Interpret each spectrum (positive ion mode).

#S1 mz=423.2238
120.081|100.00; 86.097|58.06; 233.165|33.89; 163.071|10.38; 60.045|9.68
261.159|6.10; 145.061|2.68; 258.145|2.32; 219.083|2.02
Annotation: Ion C20H31N4O6+, likely [M+H]+ of C20H30N4O6; structure open. Likely class: Polypeptides. Confidence 0.99. Retention 194 s.
Chance of each structure for C20H30N4O6 [M+H]+: CCC(C)C(NC(=O)C(N)Cc1ccccc1)C(=O)NC(CO)C(=O)NCC(=O)O (in silico) (18%); none of these (82%)

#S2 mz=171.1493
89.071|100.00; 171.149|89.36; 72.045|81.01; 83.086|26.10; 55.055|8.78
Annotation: Ion C9H19N2O+, likely [M+H]+ of C9H18N2O; structure open. Confidence 0.90. Retention 190 s.
Chance of each structure for C9H18N2O [M+H]+: 3-Cyclohexyl-1,1-dimethylurea, CN(C)C(=O)NC1CCCCC1 (28%); none of these (72%)

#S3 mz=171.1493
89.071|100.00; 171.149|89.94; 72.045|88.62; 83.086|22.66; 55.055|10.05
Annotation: Ion C9H19N2O+, likely [M+H]+ of C9H18N2O; structure open. Confidence 0.90. Retention 196 s.
Chance of each structure for C9H18N2O [M+H]+: 3-Cyclohexyl-1,1-dimethylurea, CN(C)C(=O)NC1CCCCC1 (28%); none of these (72%)

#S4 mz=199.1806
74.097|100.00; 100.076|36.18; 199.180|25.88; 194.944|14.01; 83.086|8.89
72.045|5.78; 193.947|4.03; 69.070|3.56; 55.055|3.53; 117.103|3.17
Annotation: Ion C11H23N2O+, likely [M+H]+ of C11H22N2O; structure open. Likely class: Organic carbonic acids and derivatives. Confidence 0.95. Retention 193 s.
Chance of each structure for C11H22N2O [M+H]+: 3-cyclohexyl-1,1-diethylurea, CCN(CC)C(=O)NC1CCCCC1 (20%); none of these (80%)

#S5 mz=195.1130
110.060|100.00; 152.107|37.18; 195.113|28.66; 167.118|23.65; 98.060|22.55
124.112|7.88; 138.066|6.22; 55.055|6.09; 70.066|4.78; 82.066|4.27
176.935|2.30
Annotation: The ion is C10H15N2O2+. Confidence 0.99. Retention 190 s.

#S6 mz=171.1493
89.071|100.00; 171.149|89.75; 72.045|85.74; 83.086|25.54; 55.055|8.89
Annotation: Ion C9H19N2O+, likely [M+H]+ of C9H18N2O; structure open. Confidence 0.91. Retention 185 s.
Chance of each structure for C9H18N2O [M+H]+: 3-Cyclohexyl-1,1-dimethylurea, CN(C)C(=O)NC1CCCCC1 (28%); none of these (72%)

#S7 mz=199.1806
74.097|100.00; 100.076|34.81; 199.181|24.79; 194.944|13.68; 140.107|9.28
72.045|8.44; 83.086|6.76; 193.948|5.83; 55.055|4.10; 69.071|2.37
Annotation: Ion C11H23N2O+, likely [M+H]+ of C11H22N2O; structure open. Likely class: Organic carbonic acids and derivatives. Confidence 0.95. Retention 187 s.
Chance of each structure for C11H22N2O [M+H]+: 3-cyclohexyl-1,1-diethylurea, CCN(CC)C(=O)NC1CCCCC1 (20%); none of these (80%)

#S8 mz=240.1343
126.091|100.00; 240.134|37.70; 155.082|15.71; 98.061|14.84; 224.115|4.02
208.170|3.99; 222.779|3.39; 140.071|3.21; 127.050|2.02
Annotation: Best ion formula, uncertain: C11H18N3O3+. Confidence 0.51. Retention 189 s.

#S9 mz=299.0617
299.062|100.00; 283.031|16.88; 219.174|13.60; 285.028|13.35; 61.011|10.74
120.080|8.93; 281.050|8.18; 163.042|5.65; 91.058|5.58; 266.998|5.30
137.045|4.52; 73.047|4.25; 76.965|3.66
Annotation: Not annotated. Retention 198 s.

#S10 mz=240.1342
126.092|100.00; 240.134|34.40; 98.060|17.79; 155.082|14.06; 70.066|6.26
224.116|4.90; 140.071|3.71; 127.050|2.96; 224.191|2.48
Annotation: Best ion formula, uncertain: C11H18N3O3+. Confidence 0.51. Retention 197 s.

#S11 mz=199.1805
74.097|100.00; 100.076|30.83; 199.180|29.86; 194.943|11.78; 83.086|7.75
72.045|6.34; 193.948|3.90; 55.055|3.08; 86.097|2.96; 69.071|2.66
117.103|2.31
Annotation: Ion C11H23N2O+, likely [M+H]+ of C11H22N2O; structure open. Likely class: Organic carbonic acids and derivatives. Confidence 0.95. Retention 199 s.
Chance of each structure for C11H22N2O [M+H]+: 3-cyclohexyl-1,1-diethylurea, CCN(CC)C(=O)NC1CCCCC1 (20%); none of these (80%)

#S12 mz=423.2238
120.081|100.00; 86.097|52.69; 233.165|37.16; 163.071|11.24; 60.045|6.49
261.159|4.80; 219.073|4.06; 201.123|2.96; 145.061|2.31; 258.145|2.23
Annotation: Ion C20H31N4O6+, likely [M+H]+ of C20H30N4O6; structure open. Likely class: Polypeptides. Confidence 0.98. Retention 200 s.
Chance of each structure for C20H30N4O6 [M+H]+: CCC(C)C(NC(=O)C(N)Cc1ccccc1)C(=O)NC(CO)C(=O)NCC(=O)O (in silico) (18%); none of these (82%)

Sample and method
Source: Synechococcus elongatus PCC 7942
Acquired on: Q Exactive HF
Preparation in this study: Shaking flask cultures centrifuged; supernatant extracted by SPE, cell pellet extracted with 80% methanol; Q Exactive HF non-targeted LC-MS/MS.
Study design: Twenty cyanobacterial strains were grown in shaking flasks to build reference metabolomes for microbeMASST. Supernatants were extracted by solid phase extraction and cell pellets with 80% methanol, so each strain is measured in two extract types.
Material: culture supernatant
Setting: shaking flask culture
Extract: solid phase extraction
Title: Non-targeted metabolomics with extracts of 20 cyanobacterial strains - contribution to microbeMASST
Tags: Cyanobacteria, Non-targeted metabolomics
